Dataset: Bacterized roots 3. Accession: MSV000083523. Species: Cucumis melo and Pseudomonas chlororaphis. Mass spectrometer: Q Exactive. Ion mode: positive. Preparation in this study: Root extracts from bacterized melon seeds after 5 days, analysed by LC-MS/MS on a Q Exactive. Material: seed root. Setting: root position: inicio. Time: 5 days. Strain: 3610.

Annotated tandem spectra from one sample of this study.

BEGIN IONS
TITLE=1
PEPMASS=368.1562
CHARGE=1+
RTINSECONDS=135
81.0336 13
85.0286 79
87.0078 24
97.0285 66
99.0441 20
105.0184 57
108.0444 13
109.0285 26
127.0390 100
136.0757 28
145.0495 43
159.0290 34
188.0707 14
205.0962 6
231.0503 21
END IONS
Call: Composition C14H26NO10+; not identified further.

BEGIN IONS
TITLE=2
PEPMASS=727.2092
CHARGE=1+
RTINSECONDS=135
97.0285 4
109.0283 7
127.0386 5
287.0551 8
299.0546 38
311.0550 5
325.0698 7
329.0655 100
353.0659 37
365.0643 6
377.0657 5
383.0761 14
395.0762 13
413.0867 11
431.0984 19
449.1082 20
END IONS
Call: Assigned ions: 353.0659 C19H13O7+, 329.0655 C17H13O7+, 299.0546 C16H11O6+. Likely formula C32H38O19 ([M+H]+, ion C32H39O19+).

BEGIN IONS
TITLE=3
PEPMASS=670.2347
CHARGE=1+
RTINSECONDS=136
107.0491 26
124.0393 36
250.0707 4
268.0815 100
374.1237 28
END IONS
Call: Tentative composition C30H40NO16+.

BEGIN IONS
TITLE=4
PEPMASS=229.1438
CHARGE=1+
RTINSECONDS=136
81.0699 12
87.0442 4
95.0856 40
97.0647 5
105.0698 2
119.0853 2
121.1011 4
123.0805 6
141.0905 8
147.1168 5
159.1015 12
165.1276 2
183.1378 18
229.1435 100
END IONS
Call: Likely formula C12H20O4 ([M+H]+, ion C12H21O4+).

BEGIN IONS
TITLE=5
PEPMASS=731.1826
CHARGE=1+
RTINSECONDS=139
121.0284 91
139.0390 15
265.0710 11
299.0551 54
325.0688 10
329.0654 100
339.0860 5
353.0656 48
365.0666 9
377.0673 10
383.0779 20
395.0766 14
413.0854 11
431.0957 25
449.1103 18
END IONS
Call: Fragment formulas: 329.0654 C17H13O7+, 299.0551 C16H11O6+, 121.0284 C7H5O2+. Likely formula C34H34O18 ([M+H]+, ion C34H35O18+). Class: Flavonoids.

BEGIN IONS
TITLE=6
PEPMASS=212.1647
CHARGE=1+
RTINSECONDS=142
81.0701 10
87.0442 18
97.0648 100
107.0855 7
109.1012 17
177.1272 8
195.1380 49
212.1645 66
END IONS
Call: Assigned ions: 195.1380 C12H19O2+, 97.0648 C6H9O+. Composition C12H22NO2+; not identified further.

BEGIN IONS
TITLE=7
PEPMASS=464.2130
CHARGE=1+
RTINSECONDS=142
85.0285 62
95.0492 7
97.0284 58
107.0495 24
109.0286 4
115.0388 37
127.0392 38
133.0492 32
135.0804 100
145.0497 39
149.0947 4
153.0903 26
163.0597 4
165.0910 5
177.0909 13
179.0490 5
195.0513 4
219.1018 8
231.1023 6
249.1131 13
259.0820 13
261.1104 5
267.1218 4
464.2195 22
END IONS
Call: Likely formula C20H30O11 ([M+NH4]+, ion C20H34NO11+).

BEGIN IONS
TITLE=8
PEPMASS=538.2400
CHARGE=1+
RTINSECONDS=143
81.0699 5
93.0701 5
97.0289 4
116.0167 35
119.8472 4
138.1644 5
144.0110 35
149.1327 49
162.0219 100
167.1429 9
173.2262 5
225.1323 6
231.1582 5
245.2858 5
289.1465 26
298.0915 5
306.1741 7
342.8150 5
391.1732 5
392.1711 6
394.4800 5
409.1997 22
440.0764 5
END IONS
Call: Main product ions: 162.0219 C5H8NO3S+, 149.1327 C11H17+, 144.0110 C5H6NO2S+, 116.0167 C4H6NOS+. Likely formula C22H39N3O10S ([M+H]+, ion C22H40N3O10S+).

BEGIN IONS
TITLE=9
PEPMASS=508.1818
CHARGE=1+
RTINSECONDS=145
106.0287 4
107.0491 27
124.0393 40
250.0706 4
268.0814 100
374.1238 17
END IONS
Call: Tentative composition C24H30NO11+.

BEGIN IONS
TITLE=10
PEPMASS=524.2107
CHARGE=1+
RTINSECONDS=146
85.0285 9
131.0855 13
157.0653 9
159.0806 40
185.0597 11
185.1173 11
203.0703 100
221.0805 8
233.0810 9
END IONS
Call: Likely formula C25H30O11 ([M+NH4]+, ion C25H34NO11+).

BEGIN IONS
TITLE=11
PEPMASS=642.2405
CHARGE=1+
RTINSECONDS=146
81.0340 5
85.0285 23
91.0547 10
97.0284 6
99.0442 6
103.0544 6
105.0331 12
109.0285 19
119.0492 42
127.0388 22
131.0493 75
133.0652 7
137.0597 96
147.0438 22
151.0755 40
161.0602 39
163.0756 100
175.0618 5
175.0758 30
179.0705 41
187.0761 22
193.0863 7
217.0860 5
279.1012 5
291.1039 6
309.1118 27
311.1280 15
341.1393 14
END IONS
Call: Fragments: 179.0705 C10H11O3+, 163.0756 C10H11O2+, 151.0755 C9H11O2+, 137.0597 C8H9O2+, 131.0493 C9H7O+, 119.0492 C8H7O+. Likely formula C29H36O15 ([M+NH4]+, ion C29H40NO15+).
Possible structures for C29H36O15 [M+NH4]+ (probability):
  0.06 COc1cc(C=CCO)ccc1OC(CO)C(O)c1ccc(OC2OC(COC(=O)CC(=O)O)C(O)C(O)C2O)c(OC)c1 (in silico)
  0.04 COc1cc(C(OC2OC(COC(=O)CC(=O)O)C(O)C(O)C2O)C(CO)Oc2ccc(C=CCO)cc2OC)ccc1O (in silico)
  0.90 none of these

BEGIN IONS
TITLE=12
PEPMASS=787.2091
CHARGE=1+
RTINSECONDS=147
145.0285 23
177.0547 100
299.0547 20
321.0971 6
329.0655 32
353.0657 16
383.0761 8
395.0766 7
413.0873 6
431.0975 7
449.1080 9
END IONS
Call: COc1cc(C=CC(=O)OCC2OC(OC3C(c4c(O)cc5oc(-c6ccc(O)c(O)c6)cc(=O)c5c4O)OC(CO)C(O)C3O)C(O)C(O)C2O)ccc1O or a close isomer (C37H38O19, [M+H]+). Class: Flavonoids.
Possible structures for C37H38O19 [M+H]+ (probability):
  0.19 COc1cc(C=CC(=O)OCC2OC(OC3C(c4c(O)cc5oc(-c6ccc(O)c(O)c6)cc(=O)c5c4O)OC(CO)C(O)C3O)C(O)C(O)C2O)ccc1O
  0.08 7-O-(6-feruoylglucosyl)isoorientin, COc1cc(C=CC(=O)OCC2OC(Oc3cc4oc(-c5ccc(O)c(O)c5)cc(=O)c4c(O)c3C3OC(CO)C(O)C(O)C3O)C(O)C(O)C2O)ccc1O
  0.73 none of these

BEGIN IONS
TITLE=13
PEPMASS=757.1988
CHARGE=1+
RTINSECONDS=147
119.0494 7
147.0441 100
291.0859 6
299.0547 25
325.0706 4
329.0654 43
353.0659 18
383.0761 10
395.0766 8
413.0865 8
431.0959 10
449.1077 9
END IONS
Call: Isoorientin 2''-[p-coumaroyl-(->6)-glucoside], O=C(C=Cc1ccc(O)cc1)OCC1OC(OC2C(c3c(O)cc4oc(-c5ccc(O)c(O)c5)cc(=O)c4c3O)OC(CO)C(O)C2O)C(O)C(O)C1O or a close isomer (C36H36O18, [M+H]+).
Possible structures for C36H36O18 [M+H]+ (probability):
  0.10 Isoorientin 2''-[p-coumaroyl-(->6)-glucoside], O=C(C=Cc1ccc(O)cc1)OCC1OC(OC2C(c3c(O)cc4oc(-c5ccc(O)c(O)c5)cc(=O)c4c3O)OC(CO)C(O)C2O)C(O)C(O)C1O
  0.07 O=C(C=Cc1ccc(O)cc1)OCC1OC(Oc2cc3oc(-c4ccc(O)c(O)c4)cc(=O)c3c(O)c2C2OC(CO)C(O)C(O)C2O)C(O)C(O)C1O (in silico)
  0.83 none of these

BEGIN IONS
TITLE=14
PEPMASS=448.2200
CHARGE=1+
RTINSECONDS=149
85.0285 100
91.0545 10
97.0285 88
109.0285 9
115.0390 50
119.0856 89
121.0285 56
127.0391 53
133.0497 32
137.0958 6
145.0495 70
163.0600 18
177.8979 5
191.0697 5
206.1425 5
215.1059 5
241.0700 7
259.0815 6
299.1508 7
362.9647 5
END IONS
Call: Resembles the [M+NH4]+ spectrum of Phenylethyl primeveroside (OC1COC(OCC2OC(OCCc3ccccc3)C(O)C(O)C2O)C(O)C1O, m/z 434.2021); the precursor differs by +CH2. That gives C20H30O10 ([M+NH4]+). Treat the relationship as a lead only.

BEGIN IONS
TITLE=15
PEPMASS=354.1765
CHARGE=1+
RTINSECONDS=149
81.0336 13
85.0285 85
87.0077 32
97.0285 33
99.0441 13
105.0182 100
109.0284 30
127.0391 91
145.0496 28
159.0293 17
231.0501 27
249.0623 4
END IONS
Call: Likely formula C14H24O9 ([M+NH4]+, ion C14H28NO9+).
Possible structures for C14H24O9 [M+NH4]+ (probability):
  0.07 CC(C)CCOC1OC(COC(=O)CC(=O)O)C(O)C(O)C1O (in silico)
  0.05 CCCCCOC1OC(COC(=O)CC(=O)O)C(O)C(O)C1O (in silico)
  0.88 none of these

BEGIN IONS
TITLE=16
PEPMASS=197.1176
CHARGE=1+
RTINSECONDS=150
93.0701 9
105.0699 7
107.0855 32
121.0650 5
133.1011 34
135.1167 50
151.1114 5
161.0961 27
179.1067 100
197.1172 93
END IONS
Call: [M+H]+, C11H16O3, CC1(C)CC(O)CC2(C)OC(=O)C=C12, Loliolide [level 2]

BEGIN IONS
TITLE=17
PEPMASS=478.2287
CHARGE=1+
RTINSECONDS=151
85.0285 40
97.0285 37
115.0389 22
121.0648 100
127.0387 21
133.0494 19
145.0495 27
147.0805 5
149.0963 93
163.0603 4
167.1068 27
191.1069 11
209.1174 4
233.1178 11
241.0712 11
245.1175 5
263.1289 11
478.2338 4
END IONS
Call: Likely formula C21H32O11 ([M+NH4]+, ion C21H36NO11+).

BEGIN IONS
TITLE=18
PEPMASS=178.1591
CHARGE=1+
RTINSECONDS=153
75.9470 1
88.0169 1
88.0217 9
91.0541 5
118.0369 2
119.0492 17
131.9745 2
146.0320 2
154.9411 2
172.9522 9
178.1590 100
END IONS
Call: No annotation.

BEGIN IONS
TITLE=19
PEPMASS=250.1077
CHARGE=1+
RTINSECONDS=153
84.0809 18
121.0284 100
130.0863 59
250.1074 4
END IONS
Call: Likely formula C13H15NO4 ([M+H]+, ion C13H16NO4+).
Possible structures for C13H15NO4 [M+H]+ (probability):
  0.12 1-(4-hydroxybenzoyl)piperidine-2-carboxylic acid, O=C(O)C1CCCCN1C(=O)c1ccc(O)cc1
  0.05 1-(4-hydroxybenzoyl)-2-methylpyrrolidine-2-carboxylic acid, CC1(C(=O)O)CCCN1C(=O)c1ccc(O)cc1
  0.83 none of these

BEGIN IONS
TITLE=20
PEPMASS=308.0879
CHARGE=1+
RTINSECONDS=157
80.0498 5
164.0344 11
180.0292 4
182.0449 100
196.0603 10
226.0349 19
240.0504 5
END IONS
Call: Main product ions: 226.0349 C9H8NO6+, 196.0603 C9H10NO4+, 182.0449 C8H8NO4+, 164.0344 C8H6NO3+. Tentative composition C13H14N3O6+.

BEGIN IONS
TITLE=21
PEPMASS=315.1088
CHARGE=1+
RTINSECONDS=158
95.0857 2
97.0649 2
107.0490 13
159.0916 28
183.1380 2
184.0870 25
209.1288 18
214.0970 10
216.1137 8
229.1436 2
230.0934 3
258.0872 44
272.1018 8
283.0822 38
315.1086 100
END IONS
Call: Likely formula C15H14N4O4 ([M+H]+, ion C15H15N4O4+).

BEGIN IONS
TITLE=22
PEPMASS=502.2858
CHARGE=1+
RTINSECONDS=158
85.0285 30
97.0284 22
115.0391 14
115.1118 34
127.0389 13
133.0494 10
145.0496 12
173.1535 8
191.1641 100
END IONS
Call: Main product ions: 191.1641 C10H23O3+, 115.1118 C7H15O+, 97.0284 C5H5O2+, 85.0285 C4H5O2+. Likely formula C21H40O12 ([M+NH4]+, ion C21H44NO12+).
